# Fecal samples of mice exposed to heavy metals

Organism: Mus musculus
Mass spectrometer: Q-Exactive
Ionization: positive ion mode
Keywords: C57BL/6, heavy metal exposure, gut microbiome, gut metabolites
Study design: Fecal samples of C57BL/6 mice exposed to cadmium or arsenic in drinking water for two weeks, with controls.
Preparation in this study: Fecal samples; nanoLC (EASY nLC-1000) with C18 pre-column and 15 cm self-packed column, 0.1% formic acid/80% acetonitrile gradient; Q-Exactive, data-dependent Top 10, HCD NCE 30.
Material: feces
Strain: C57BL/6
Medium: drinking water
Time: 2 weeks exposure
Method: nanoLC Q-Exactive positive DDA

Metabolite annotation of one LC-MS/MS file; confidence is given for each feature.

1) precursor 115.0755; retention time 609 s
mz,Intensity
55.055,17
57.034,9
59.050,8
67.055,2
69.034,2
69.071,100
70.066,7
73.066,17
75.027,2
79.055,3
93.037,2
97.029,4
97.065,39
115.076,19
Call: Ion C6H11O2+, likely [M+H]+ of C6H10O2; structure open. Class: Lactones. (p = 0.99).
Fragment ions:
- 55.055 C4H7+ (loss of C2H4O2)
- 57.034 C3H5O+ (loss of C3H6O)
- 59.050 C3H7O+ (loss of C3H4O)
- 69.071 C5H9+ (loss of CH2O2)
- 73.066 C4H9O+ (loss of C2H2O)
- 97.065 C6H9O+ (loss of H2O)
- 115.076 C6H11O2+ (precursor)

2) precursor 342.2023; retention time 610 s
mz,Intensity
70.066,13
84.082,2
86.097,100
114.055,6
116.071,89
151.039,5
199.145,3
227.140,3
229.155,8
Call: Ion C16H28N3O5+, likely [M+H]+ of C16H27N3O5; structure open. (p = 0.99).
Fragment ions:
- 70.066 C4H8N+
- 86.097 C5H12N+
- 114.055 C5H8NO2+
- 116.071 C5H10NO2+
- 151.039 C8H7O3+
- 229.155 C11H21N2O3+

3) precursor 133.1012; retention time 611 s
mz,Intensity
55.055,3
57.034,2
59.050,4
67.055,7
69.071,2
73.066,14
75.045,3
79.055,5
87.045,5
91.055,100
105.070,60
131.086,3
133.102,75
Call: The ion is C10H13+. (p = 1.00).
Fragment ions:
- 67.055 C5H7+ (loss of C5H6)
- 79.055 C6H7+ (loss of C4H6)
- 91.055 C7H7+ (loss of C3H6)
- 105.070 C8H9+ (loss of C2H4)
- 133.102 C10H13+ (precursor)

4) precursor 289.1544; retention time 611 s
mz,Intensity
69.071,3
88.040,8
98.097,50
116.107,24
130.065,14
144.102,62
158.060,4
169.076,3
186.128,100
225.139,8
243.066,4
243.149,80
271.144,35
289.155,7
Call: Ion C16H21N2O3+, likely [M+H]+ of C16H20N2O3; structure open. (p = 1.00).
Fragment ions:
- 88.040 C3H6NO2+
- 98.097 C6H12N+
- 116.107 C6H14NO+
- 130.065 C9H8N+
- 144.102 C7H14NO2+
- 158.060 C10H8NO+
- 186.128 C13H16N+
- 225.139 C15H17N2+ (loss of CH2O2 + H2O)
- 243.149 C15H19N2O+ (loss of CH2O2)
- 271.144 C16H19N2O2+ (loss of H2O)
- 289.155 C16H21N2O3+ (precursor)
Structure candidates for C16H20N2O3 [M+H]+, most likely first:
- CCC(C)C(NCC(=O)c1c[nH]c2ccccc12)C(=O)O (in silico) 0.15
- other 0.85

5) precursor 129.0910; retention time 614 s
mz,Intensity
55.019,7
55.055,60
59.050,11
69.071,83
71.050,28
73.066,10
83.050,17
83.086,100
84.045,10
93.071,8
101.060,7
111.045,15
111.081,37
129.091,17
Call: Ion C7H13O2+, likely [M+H]+ of C7H12O2; structure open. (p = 0.91).
Fragment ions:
- 55.019 C3H3O+ (loss of C4H10O)
- 55.055 C4H7+ (loss of C3H6O2)
- 59.050 C3H7O+ (loss of C4H6O)
- 69.071 C5H9+ (loss of C2H4O2)
- 71.050 C4H7O+ (loss of C3H6O)
- 73.066 C4H9O+ (loss of C3H4O)
- 83.050 C5H7O+ (loss of C2H6O)
- 83.086 C6H11+ (loss of CH2O2)
- 93.071 C7H9+ (loss of 2 H2O)
- 101.060 C5H9O2+ (loss of C2H4)
- 111.081 C7H11O+ (loss of H2O)
- 129.091 C7H13O2+ (precursor)

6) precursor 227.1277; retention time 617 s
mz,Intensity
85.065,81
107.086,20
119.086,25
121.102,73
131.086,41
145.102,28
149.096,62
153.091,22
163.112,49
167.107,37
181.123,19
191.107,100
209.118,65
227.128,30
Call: The ion is C12H19O4+. Class: Fatty Acyls. (p = 1.00).
Fragment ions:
- 85.065 C5H9O+
- 107.086 C8H11+
- 119.086 C9H11+
- 121.102 C9H13+
- 131.086 C10H11+ (loss of C2H8O4)
- 145.102 C11H13+ (loss of CH6O4)
- 149.096 C10H13O+ (loss of C2H6O3)
- 153.091 C9H13O2+ (loss of C3H6O2)
- 163.112 C11H15O+ (loss of CH2O2 + H2O)
- 167.107 C10H15O2+ (loss of C2H4O2)
- 181.123 C11H17O2+ (loss of CH2O2)
- 191.107 C12H15O2+ (loss of 2 H2O)
- 209.118 C12H17O3+ (loss of H2O)
- 227.128 C12H19O4+ (precursor)

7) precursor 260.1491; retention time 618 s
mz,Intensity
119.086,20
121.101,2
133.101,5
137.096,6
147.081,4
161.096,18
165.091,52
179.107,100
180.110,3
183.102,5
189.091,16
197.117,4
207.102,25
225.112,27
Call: The ion is C12H22NO5+. (p = 1.00).
Fragment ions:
- 119.086 C9H11+
- 133.101 C10H13+
- 137.096 C9H13O+
- 161.096 C11H13O+ (loss of CH9NO4)
- 165.091 C10H13O2+ (loss of C2H9NO3)
- 179.107 C11H15O2+ (loss of CH7NO3)
- 183.102 C10H15O3+ (loss of C2H7NO2)
- 189.091 C12H13O2+ (loss of H9NO3)
- 207.102 C12H15O3+ (loss of 2 H2O + NH3)
- 225.112 C12H17O4+ (loss of H2O + NH3)

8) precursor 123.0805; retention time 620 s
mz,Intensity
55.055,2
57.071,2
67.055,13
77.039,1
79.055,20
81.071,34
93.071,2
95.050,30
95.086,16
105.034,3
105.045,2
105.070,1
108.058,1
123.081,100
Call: The ion is C8H11O+. (p = 1.00).
Fragment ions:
- 55.055 C4H7+ (loss of C4H4O)
- 57.071 C4H9+ (loss of C4H2O)
- 67.055 C5H7+ (loss of C3H4O)
- 79.055 C6H7+ (loss of C2H4O)
- 81.071 C6H9+ (loss of C2H2O)
- 93.071 C7H9+ (loss of CH2O)
- 95.050 C6H7O+ (loss of C2H4)
- 95.086 C7H11+ (loss of CO)
- 105.070 C8H9+ (loss of H2O)
- 123.081 C8H11O+ (precursor)

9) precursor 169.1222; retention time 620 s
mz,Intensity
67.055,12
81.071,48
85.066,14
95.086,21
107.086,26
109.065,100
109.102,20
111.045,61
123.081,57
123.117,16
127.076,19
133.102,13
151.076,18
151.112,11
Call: The ion is C10H17O2+. (p = 1.00).
Fragment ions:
- 67.055 C5H7+
- 81.071 C6H9+ (loss of C4H8O2)
- 85.066 C5H9O+ (loss of C5H8O)
- 95.086 C7H11+ (loss of C3H6O2)
- 107.086 C8H11+ (loss of C2H6O2)
- 109.065 C7H9O+ (loss of C3H8O)
- 109.102 C8H13+ (loss of C2H4O2)
- 111.045 C6H7O2+ (loss of C4H10)
- 123.081 C8H11O+ (loss of C2H6O)
- 123.117 C9H15+ (loss of CH2O2)
- 127.076 C7H11O2+ (loss of C3H6)
- 133.102 C10H13+ (loss of 2 H2O)
- 151.112 C10H15O+ (loss of H2O)

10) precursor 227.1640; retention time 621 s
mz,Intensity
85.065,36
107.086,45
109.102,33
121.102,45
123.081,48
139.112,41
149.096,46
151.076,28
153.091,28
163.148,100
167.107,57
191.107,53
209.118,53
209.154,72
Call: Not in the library, but it fragments like 5-Dodecanolide (CCCCCCCC1CCCC(=O)O1) offset by +27.9949 = +CO. 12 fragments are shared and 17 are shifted. Formula C13H22O3, [M+H]+. Treat the relationship as a lead only.
Fragment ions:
- 85.065 C5H9O+
- 107.086 C8H11+
- 109.102 C8H13+
- 121.102 C9H13+
- 123.081 C8H11O+
- 139.112 C9H15O+ (loss of C4H8O2)
- 149.096 C10H13O+ (loss of C3H10O2)
- 153.091 C9H13O2+ (loss of C4H10O)
- 163.148 C12H19+ (loss of CH2O2 + H2O)
- 167.107 C10H15O2+ (loss of C3H8O)
- 209.154 C13H21O2+ (loss of H2O)

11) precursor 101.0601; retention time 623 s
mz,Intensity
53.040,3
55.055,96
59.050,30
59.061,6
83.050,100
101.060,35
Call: Ion C5H9O2+, likely [M+H]+ of C5H8O2; structure open. Class: Lactones. (p = 1.00).
Fragment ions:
- 55.055 C4H7+ (loss of CH2O2)
- 59.050 C3H7O+ (loss of C2H2O)
- 83.050 C5H7O+ (loss of H2O)
- 101.060 C5H9O2+ (precursor)
Structure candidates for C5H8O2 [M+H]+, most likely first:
- Gamma-Valerolactone, CC1CCC(=O)O1 0.27
- 4-ethyloxetan-2-one, CCC1CC(=O)O1 0.04
- 5-valerolactone, O=C1CCCCO1 0.04
- pent-2-enoic acid, CCC=CC(=O)O 0.04
- other 0.61

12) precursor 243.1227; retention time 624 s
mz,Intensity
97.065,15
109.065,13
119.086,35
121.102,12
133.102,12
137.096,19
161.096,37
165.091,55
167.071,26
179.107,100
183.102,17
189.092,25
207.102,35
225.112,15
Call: Ion C12H19O5+, likely [M+H]+ of C12H18O5; structure open. (p = 0.87).
Fragment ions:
- 97.065 C6H9O+
- 109.065 C7H9O+
- 119.086 C9H11+
- 121.102 C9H13+
- 133.102 C10H13+
- 137.096 C9H13O+
- 161.096 C11H13O+ (loss of CH6O4)
- 165.091 C10H13O2+ (loss of C2H6O3)
- 167.071 C9H11O3+ (loss of C3H8O2)
- 179.107 C11H15O2+ (loss of CH2O2 + H2O)
- 183.102 C10H15O3+ (loss of C2H4O2)
- 189.092 C12H13O2+ (loss of 3 H2O)
- 207.102 C12H15O3+ (loss of 2 H2O)

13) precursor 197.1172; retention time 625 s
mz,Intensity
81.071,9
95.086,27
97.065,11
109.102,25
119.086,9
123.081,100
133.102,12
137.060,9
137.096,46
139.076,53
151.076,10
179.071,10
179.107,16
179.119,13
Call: The ion is C11H17O3+. (p = 0.99).
Fragment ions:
- 81.071 C6H9+
- 95.086 C7H11+
- 97.065 C6H9O+
- 109.102 C8H13+ (loss of C3H4O3)
- 119.086 C9H11+ (loss of C2H6O3)
- 123.081 C8H11O+ (loss of C3H6O2)
- 133.102 C10H13+ (loss of CH2O2 + H2O)
- 137.060 C8H9O2+ (loss of C3H8O)
- 137.096 C9H13O+ (loss of C2H4O2)
- 139.076 C8H11O2+ (loss of C3H6O)
- 151.076 C9H11O2+ (loss of C2H6O)
- 179.107 C11H15O2+ (loss of H2O)

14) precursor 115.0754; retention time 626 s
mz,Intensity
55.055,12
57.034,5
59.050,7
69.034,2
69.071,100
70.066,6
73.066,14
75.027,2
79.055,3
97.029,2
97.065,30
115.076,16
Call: Ion C6H11O2+, likely [M+H]+ of C6H10O2; structure open. Class: Lactones. (p = 0.99).
Fragment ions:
- 55.055 C4H7+ (loss of C2H4O2)
- 57.034 C3H5O+ (loss of C3H6O)
- 59.050 C3H7O+ (loss of C3H4O)
- 69.071 C5H9+ (loss of CH2O2)
- 73.066 C4H9O+ (loss of C2H2O)
- 97.065 C6H9O+ (loss of H2O)
- 115.076 C6H11O2+ (precursor)

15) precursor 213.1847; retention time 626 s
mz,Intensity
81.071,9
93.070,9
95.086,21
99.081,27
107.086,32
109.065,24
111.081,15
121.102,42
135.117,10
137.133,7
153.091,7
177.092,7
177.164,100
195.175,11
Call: Ion C13H25O2+, likely [M+H]+ of C13H24O2; structure open. (p = 0.86).
Fragment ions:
- 81.071 C6H9+
- 93.070 C7H9+
- 95.086 C7H11+
- 99.081 C6H11O+
- 107.086 C8H11+
- 109.065 C7H9O+
- 111.081 C7H11O+
- 135.117 C10H15+ (loss of C3H10O2)
- 137.133 C10H17+ (loss of C3H8O2)
- 177.164 C13H21+ (loss of 2 H2O)
- 195.175 C13H23O+ (loss of H2O)

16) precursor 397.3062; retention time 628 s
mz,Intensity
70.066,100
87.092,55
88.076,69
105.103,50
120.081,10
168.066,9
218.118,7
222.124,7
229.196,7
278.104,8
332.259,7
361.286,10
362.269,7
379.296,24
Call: The ion is C22H41N2O4+. (p = 0.95).
Fragment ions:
- 70.066 C4H8N+
- 87.092 C4H11N2+
- 88.076 C4H10NO+
- 105.103 C4H13N2O+
- 120.081 C8H10N+
- 168.066 C8H10NO3+
- 218.118 C13H16NO2+
- 332.259 C21H34NO2+ (loss of CH7NO2)
- 361.286 C22H37N2O2+ (loss of 2 H2O)
- 362.269 C22H36NO3+ (loss of H2O + NH3)
- 379.296 C22H39N2O3+ (loss of H2O)

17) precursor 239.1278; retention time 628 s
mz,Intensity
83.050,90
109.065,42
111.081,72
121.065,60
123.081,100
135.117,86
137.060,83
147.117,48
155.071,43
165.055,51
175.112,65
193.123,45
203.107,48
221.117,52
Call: Best ion formula, uncertain: C13H19O4+. (p = 0.81).
Fragment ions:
- 83.050 C5H7O+
- 109.065 C7H9O+
- 111.081 C7H11O+
- 121.065 C8H9O+
- 123.081 C8H11O+
- 135.117 C10H15+
- 137.060 C8H9O2+
- 147.117 C11H15+ (loss of C2H4O4)
- 155.071 C8H11O3+ (loss of C5H8O)
- 165.055 C9H9O3+ (loss of C4H10O)
- 175.112 C12H15O+ (loss of CH2O2 + H2O)
- 193.123 C12H17O2+ (loss of CH2O2)
- 203.107 C13H15O2+ (loss of 2 H2O)

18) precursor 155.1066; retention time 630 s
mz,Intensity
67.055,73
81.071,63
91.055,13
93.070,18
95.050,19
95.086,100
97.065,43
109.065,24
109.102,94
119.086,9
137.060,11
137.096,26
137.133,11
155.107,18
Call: The ion is C9H15O2+. (p = 1.00).
Fragment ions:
- 67.055 C5H7+ (loss of C4H8O2)
- 81.071 C6H9+ (loss of C3H6O2)
- 91.055 C7H7+ (loss of C2H8O2)
- 93.070 C7H9+ (loss of C2H6O2)
- 95.050 C6H7O+ (loss of C3H8O)
- 95.086 C7H11+ (loss of C2H4O2)
- 97.065 C6H9O+ (loss of C3H6O)
- 109.065 C7H9O+ (loss of C2H6O)
- 109.102 C8H13+ (loss of CH2O2)
- 119.086 C9H11+ (loss of 2 H2O)
- 137.096 C9H13O+ (loss of H2O)
- 155.107 C9H15O2+ (precursor)

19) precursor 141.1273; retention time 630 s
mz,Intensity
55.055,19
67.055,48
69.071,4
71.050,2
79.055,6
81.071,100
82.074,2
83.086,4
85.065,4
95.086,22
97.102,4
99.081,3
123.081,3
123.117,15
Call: The ion is C9H17O+. Class: Organooxygen compounds. (p = 1.00).
Fragment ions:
- 55.055 C4H7+ (loss of C5H10O)
- 67.055 C5H7+ (loss of C4H10O)
- 79.055 C6H7+ (loss of C3H10O)
- 81.071 C6H9+ (loss of C3H8O)
- 95.086 C7H11+ (loss of C2H6O)
- 123.117 C9H15+ (loss of H2O)

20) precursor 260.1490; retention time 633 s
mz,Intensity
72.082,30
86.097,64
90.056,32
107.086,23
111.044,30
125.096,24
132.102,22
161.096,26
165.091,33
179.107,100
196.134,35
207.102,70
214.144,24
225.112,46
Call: Ion C12H22NO5+, likely [M+H]+ of C12H21NO5; structure open. (p = 0.77).
Fragment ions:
- 72.082 C4H10N+
- 86.097 C5H12N+
- 90.056 C3H8NO2+
- 107.086 C8H11+
- 111.044 C6H7O2+
- 125.096 C8H13O+
- 132.102 C6H14NO2+
- 161.096 C11H13O+ (loss of CH9NO4)
- 165.091 C10H13O2+ (loss of C2H9NO3)
- 179.107 C11H15O2+ (loss of CH7NO3)
- 196.134 C11H18NO2+ (loss of CH2O2 + H2O)
- 207.102 C12H15O3+ (loss of 2 H2O + NH3)
- 214.144 C11H20NO3+ (loss of CH2O2)
- 225.112 C12H17O4+ (loss of H2O + NH3)
